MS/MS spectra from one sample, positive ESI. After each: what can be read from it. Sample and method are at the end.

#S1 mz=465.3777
strong (>30%): 283.175 [C12H27O7+] 465.380 [precursor] 133.086 89.060 177.112
medium (5-30%): 85.102 271.261 183.208 221.141 195.121 [C8H19O5+]
Call: Likely formula C25H52O7 ([M+H]+, ion C25H53O7+). Retention time: 6.8 min.
Possible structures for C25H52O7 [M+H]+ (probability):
  34% CCCCCCCCCCCCCOCCOCCOCCOCCOCCOCCO
  13% CC(C)CCCCCCCCCCOCCOCCOCCOCCOCCOCCO
  53% not listed

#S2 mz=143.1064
strong (>30%): 143.107 [precursor] 125.096 [C8H13O+]
medium (5-30%): 85.065 [C5H9O+] 107.085 [C8H11+] 97.101 [C7H13+]
weak (<5%): 83.085 [C6H11+] 126.100 83.050 81.069 94.921
Call: Composition C8H15O2+; not identified further. Retention time: 0.9 min.

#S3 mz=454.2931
strong (>30%): 313.273 [C19H37O3+]
medium (5-30%): 155.012 454.287 [precursor] 436.281 [C21H43NO6P+] 314.278 229.046 [C6H14O7P+] 437.286 95.086 [C7H11+] 394.230 282.280 [C18H36NO+]
Call: Level 3: LPE 16:0 | C21H44NO7P | [M+H]+. The spectrum gives chain length, not branching or attachment site. Retention time: 5.7 min.

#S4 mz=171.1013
strong (>30%): 171.102 [precursor] 101.024 [C4H5O3+] 111.044 [C6H7O2+]
medium (5-30%): 107.084 125.097 [C8H13O+] 99.043 [C5H7O2+] 93.072 85.064 [C5H9O+] 135.078 79.054 [C6H7+]
Call: Likely formula C9H14O3 ([M+H]+, ion C9H15O3+). Retention time: 3.9 min.

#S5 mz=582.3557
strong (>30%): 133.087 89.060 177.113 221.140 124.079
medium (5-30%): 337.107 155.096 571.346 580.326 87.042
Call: Unknown. Retention time: 3.4 min.

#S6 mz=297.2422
strong (>30%): 183.138 [C11H19O2+] 251.237 [C17H31O+]
medium (5-30%): 279.233 [C18H31O2+] 169.159 [C11H21O+] 184.142 297.239 [precursor] 252.241 95.085 [C7H11+] 280.233 81.070 [C6H9+]
Call: Composition C18H33O3+; not identified further. Retention time: 6.3 min.

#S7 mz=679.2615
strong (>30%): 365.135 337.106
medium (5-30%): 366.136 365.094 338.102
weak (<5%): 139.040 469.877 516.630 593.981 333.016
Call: Unknown. Retention time: 1.4 min.

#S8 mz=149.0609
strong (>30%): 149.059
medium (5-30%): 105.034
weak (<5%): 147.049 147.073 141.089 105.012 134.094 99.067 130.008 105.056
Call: Unknown. Retention time: 1.6 min.

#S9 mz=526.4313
strong (>30%): 509.406 [C27H57O8+] 526.432 [precursor] 510.410
medium (5-30%): 327.201 [C14H31O8+] 89.060 133.085 177.114 221.138 315.289
weak (<5%): 328.205
Call: Likely formula C27H56O8 ([M+NH4]+, ion C27H60NO8+). Class: Organooxygen compounds. Retention time: 6.8 min.
Possible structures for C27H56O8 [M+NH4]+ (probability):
  23% CCCCCCCCCCCCCOCCOCCOCCOCCOCCOCCOCCO
  16% CC(C)CCCCCCCCCCOCCOCCOCCOCCOCCOCCOCCO
  61% not listed

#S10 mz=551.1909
strong (>30%): 149.059 [C9H9O2+]
medium (5-30%): 193.085 [C11H13O3+] 341.102 [C19H17O6+] 150.064 105.034 [C7H5O+] 194.088 548.383
weak (<5%): 163.073 337.107 342.118
Call: Likely formula C30H30O10 ([M+H]+, ion C30H31O10+). Retention time: 5.9 min.
Possible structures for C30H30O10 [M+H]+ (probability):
  22% O=C(OCCOCCOC(=O)c1ccccc1C(=O)OCCOCCOC(=O)c1ccccc1)c1ccccc1 (in silico)
  78% not listed

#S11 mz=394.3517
strong (>30%): 377.327 [C21H45O5+] 195.122 [C8H19O5+]
medium (5-30%): 89.060 378.330 133.086 177.111 271.258 85.102 107.069 [C4H11O3+]
weak (<5%): 377.258
Call: Likely formula C21H44O5 ([M+NH4]+, ion C21H48NO5+). Retention time: 6.8 min.
Possible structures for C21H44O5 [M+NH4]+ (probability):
  24% 2-[2-[2-(2-tridecoxyethoxy)ethoxy]ethoxy]ethanol, CCCCCCCCCCCCCOCCOCCOCCOCCO
  10% 2-[2-[2-[2-(11-methyldodecoxy)ethoxy]ethoxy]ethoxy]ethanol, CC(C)CCCCCCCCCCOCCOCCOCCOCCO
  3% CCCCCCCCCC(C)CCOCCOCCOCCOCCO (in silico)
  63% not listed

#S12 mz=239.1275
strong (>30%): 163.075 [C10H11O2+] 105.033 [C7H5O+]
medium (5-30%): 164.078
weak (<5%): 106.036 239.126 [precursor]
Call: Likely formula C13H18O4 ([M+H]+, ion C13H19O4+). Retention time: 3.9 min.
Possible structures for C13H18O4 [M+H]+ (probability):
  30% 1-(2-hydroxypropoxy)propan-2-yl benzoate, CC(O)COCC(C)OC(=O)c1ccccc1
  12% 3-(3-hydroxypropoxy)propyl benzoate, O=C(OCCCOCCCO)c1ccccc1
  6% 2-(2-hydroxypropoxy)propyl benzoate, CC(O)COC(C)COC(=O)c1ccccc1
  6% 1-(1-hydroxypropan-2-yloxy)propan-2-yl benzoate, CC(CO)OCC(C)OC(=O)c1ccccc1
  3% 2-(1-hydroxypropan-2-yloxy)propyl benzoate, CC(CO)OC(C)COC(=O)c1ccccc1
  43% not listed

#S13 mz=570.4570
strong (>30%): 570.457 [precursor] 553.432 [C29H61O9+]
medium (5-30%): 89.059 [C4H9O2+] 133.086 [C6H13O3+] 554.435 177.113 371.227 [C16H35O9+] 85.102 [C6H13+] 150.128 [C10H16N+] 271.266
Call: Likely formula C29H60O9 ([M+NH4]+, ion C29H64NO9+). Class: Organooxygen compounds. Retention time: 6.6 min.
Possible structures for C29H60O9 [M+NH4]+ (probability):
  33% CCCCCCCCCCCCCOCCOCCOCCOCCOCCOCCOCCOCCO
  7% CC(C)CCCCCCCCCCOCCOCCOCCOCCOCCOCCOCCOCCO
  60% not listed

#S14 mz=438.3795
strong (>30%): 421.354 [C23H49O6+] 133.086 89.059
medium (5-30%): 239.150 422.356 177.110 438.382 [precursor] 183.210 [C13H27+] 271.262 423.357
Call: Likely formula C23H48O6 ([M+NH4]+, ion C23H52NO6+). Retention time: 6.8 min.
Possible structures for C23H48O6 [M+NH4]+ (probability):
  37% 2-[2-[2-[2-(2-tridecoxyethoxy)ethoxy]ethoxy]ethoxy]ethanol, CCCCCCCCCCCCCOCCOCCOCCOCCOCCO
  3% CCCCCCCCCCC(C)COCCOCCOCCOCCOCCO (in silico)
  60% not listed

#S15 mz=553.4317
strong (>30%): 553.432 [precursor] 89.059 [C4H9O2+] 133.085 [C6H13O3+] 177.111 [C8H17O4+] 371.227 [C16H35O9+] 183.210 [C13H27+]
medium (5-30%): 315.285 372.228 283.175 [C12H27O7+] 550.626
Call: Likely formula C29H60O9 ([M+H]+, ion C29H61O9+). Class: Organooxygen compounds. Retention time: 6.8 min.
Possible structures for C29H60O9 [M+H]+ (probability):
  36% CCCCCCCCCCCCCOCCOCCOCCOCCOCCOCCOCCOCCO
  5% CC(C)CCCCCCCCCCOCCOCCOCCOCCOCCOCCOCCOCCO
  59% not listed

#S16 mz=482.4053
strong (>30%): 465.378 [C25H53O7+] 482.402 [precursor] 466.384
medium (5-30%): 89.061 133.087 283.176 [C12H27O7+] 177.111 467.385 271.262 85.101 [C6H13+]
Call: Composition C25H56NO7+; not identified further. This ion alone may not settle the call. Retention time: 6.7 min.

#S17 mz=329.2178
strong (>30%): 329.219 [precursor]
medium (5-30%): 155.107 [C9H15O2+] 175.119 [C6H15N4O2+] 116.070 149.060 [C9H9O2+] 158.093
weak (<5%): 311.203 137.097 270.176 252.163
Call: Composition C15H29N4O4+; not identified further. Class: Carboxylic acids and derivatives. Retention time: 2.7 min.

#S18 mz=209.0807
strong (>30%): 209.080 [precursor] 149.059 [C9H9O2+]
medium (5-30%): 177.055 [C10H9O3+] 191.073 181.087 [C10H13O3+] 178.056 121.064 [C8H9O+]
weak (<5%): 103.054 [C8H7+] 135.042 154.060
Call: Composition C11H13O4+; not identified further. Retention time: 2.9 min.
Possible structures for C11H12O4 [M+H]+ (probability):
  9% Sinapaldehyde, COc1cc(C=CC=O)cc(OC)c1O
  8% COC(=O)C1=CC2OC1(C)C1(CC1)C2=O
  8% COC(=O)C1=COC2OCC3=CCC1C32
  6% methyl (E)-3-(2,6-dihydroxy-4-methylphenyl)prop-2-enoate, COC(=O)C=Cc1c(O)cc(C)cc1O
  69% not listed

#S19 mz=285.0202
strong (>30%): 156.011 [C6H6NO2S+] 285.021 [precursor]
medium (5-30%): 108.044 [C6H6NO+] 92.049 [C6H6N+] 130.016 [C4H5ClN3+] 157.015
weak (<5%): 283.152 158.008 110.061 93.054
Call: [M+H]+, C10H9ClN4O2S, Nc1ccc(S(=O)(=O)Nc2ccc(Cl)nn2)cc1, Sulfachloropyridazine [level 2] Alternative with the same formula: Sulfaclozine (Nc1ccc(S(=O)(=O)Nc2cncc(Cl)n2)cc1). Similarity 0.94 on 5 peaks. Retention time: 2.6 min.

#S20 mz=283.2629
strong (>30%): 265.253 [C18H33O+] 247.242 [C18H31+] 83.086 [C6H11+] 153.128 [C10H17O+] 163.149 121.101 [C9H13+] 85.101 [C6H13+] 95.084 139.112 [C9H15O+] 167.141
Call: Composition C18H35O2+; not identified further. Retention time: 6.3 min.

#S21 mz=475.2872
strong (>30%): 187.024 [C7H7O6+] 271.083 215.017 [C8H7O7+] 169.012 [C7H5O5+] 141.019 [C6H5O4+] 159.027 123.007
medium (5-30%): 327.144 299.148 [C15H23O6+] 401.221
Call: Likely formula C24H42O9 ([M+H]+, ion C24H43O9+). Retention time: 6.8 min.
Possible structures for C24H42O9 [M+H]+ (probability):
  15% CCCCOC(=O)CC(C(=O)OCCCC)C(C(=O)OCCCC)C(O)C(=O)OCCCC (in silico)
  85% not listed

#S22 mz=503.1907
strong (>30%): 149.060 [C9H9O2+]
medium (5-30%): 193.085 [C11H13O3+] 150.063 293.106 337.127 [C17H21O7+] 105.033 [C7H5O+] 99.043
weak (<5%): 194.091 501.249 149.032
Call: Likely formula C26H30O10 ([M+H]+, ion C26H31O10+). Class: Benzene and substituted derivatives. Retention time: 5.4 min.
Possible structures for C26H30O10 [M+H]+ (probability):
  22% O=C(CCC(=O)OCCOCCOC(=O)c1ccccc1)OCCOCCOC(=O)c1ccccc1 (in silico)
  78% not listed

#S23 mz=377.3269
strong (>30%): 195.123 [C8H19O5+] 377.327 [precursor] 89.059
medium (5-30%): 133.086 99.116 [C7H15+] 183.210 [C13H27+] 85.101 [C6H13+] 127.148 [C9H19+] 151.099 113.132 [C8H17+]
Call: Likely formula C21H44O5 ([M+H]+, ion C21H45O5+). Class: Organooxygen compounds. Retention time: 6.7 min.
Possible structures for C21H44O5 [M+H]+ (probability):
  43% 2-[2-[2-(2-tridecoxyethoxy)ethoxy]ethoxy]ethanol, CCCCCCCCCCCCCOCCOCCOCCOCCO
  5% 2-[2-[2-[2-(11-methyldodecoxy)ethoxy]ethoxy]ethoxy]ethanol, CC(C)CCCCCCCCCCOCCOCCOCCOCCO
  52% not listed

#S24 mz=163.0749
strong (>30%): 163.075 [precursor] 105.033 [C7H5O+]
medium (5-30%): 119.049 [C8H7O+] 119.001 124.083
weak (<5%): 120.054 120.084
Call: Composition C10H11O2+; not identified further. Retention time: 5.6 min.
Possible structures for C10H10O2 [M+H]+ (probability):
  14% Benzoylacetone, CC(=O)CC(=O)c1ccccc1
  86% not listed

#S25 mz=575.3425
strong (>30%): 387.238 [C20H35O7+] 227.129 557.331 [C29H49O10+] 369.228 [C20H33O6+] 337.101 539.321 [C29H47O9+] 415.233 [C21H35O8+] 189.112 [C9H17O4+] 388.241 261.112 [C15H17O4+]
Call: Likely formula C29H50O11 ([M+H]+, ion C29H51O11+). Class: Glycerolipids. Retention time: 5.0 min.

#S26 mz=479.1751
strong (>30%): 185.080 [C9H13O4+] 209.081 [C11H13O4+] 194.057 [C10H10O4+•] 227.091 [C11H15O5+] 197.078 167.071 [C9H11O3+]
medium (5-30%): 281.102 [C14H17O6+] 115.040 251.090 [C13H15O5+] 299.113 [C14H19O7+]
Call: Tentative: Kelampayoside A (C20H30O13, [M+H]+), c1(OC)cc(OC2OC(COC3OCC(O)(CO)C3O)C(O)C(O)C2O)cc(OC)c1OC, or a close isomer. Alternative with the same formula: 2-[(3,4,5-trihydroxyoxan-2-yl)oxymethyl]-6-(3,4,5-trimethoxyphenoxy)oxane-3,4,5-triol (COc1cc(OC2OC(COC3OCC(O)C(O)C3O)C(O)C(O)C2O)cc(OC)c1OC). Retention time: 2.0 min.

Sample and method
Organism or sample type: Homo sapiens
Acquired on: maXis
Study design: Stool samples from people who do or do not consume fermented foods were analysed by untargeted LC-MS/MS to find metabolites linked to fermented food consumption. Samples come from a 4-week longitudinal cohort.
Material: feces
Data set: Danone fermentation study
Accession: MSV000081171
